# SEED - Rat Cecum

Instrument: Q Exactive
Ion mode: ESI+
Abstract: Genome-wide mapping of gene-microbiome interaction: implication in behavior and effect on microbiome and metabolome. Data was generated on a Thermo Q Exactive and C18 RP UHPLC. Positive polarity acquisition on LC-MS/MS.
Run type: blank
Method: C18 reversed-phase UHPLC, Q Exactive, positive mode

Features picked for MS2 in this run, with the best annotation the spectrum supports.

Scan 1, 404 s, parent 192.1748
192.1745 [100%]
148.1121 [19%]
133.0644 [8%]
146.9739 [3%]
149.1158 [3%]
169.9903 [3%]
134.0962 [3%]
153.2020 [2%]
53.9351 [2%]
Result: Composition C13H22N+; not identified further. Estimated probability 0.92.
Fragment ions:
134.0962 C9H12N+ loss of C4H10
148.1121 C10H14N+ loss of C3H8
192.1745 C13H22N+ precursor

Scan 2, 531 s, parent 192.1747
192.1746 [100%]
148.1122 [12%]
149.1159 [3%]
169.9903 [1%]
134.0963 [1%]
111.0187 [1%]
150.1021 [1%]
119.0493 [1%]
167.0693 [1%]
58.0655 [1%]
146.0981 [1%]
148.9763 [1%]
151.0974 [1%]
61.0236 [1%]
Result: Composition C13H22N+; not identified further. Estimated probability 1.00.
Fragment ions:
58.0655 C3H8N+
134.0963 C9H12N+ loss of C4H10
148.1122 C10H14N+ loss of C3H8
192.1746 C13H22N+ precursor

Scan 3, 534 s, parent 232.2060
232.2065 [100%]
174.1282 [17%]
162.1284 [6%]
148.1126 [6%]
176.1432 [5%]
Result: Composition C16H26N+; not identified further. Estimated probability 1.00.
Fragment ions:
148.1126 C10H14N+ loss of C6H12
162.1284 C11H16N+ loss of C5H10
174.1282 C12H16N+ loss of C4H10
176.1432 C12H18N+ loss of C4H8
232.2065 C16H26N+ precursor

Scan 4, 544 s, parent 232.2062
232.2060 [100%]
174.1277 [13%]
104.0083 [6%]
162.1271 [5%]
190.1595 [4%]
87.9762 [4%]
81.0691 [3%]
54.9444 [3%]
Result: Composition C16H26N+; not identified further. Estimated probability 0.99.
Fragment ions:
81.0691 C6H9+
162.1271 C11H16N+ loss of C5H10
174.1277 C12H16N+ loss of C4H10
190.1595 C13H20N+ loss of C3H6
232.2060 C16H26N+ precursor

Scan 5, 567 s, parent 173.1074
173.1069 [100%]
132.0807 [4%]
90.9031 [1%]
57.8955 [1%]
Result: Composition C11H13N2+; not identified further. Estimated probability 0.97.
Fragment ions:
132.0807 C9H10N+ loss of C2H3N
173.1069 C11H13N2+ precursor
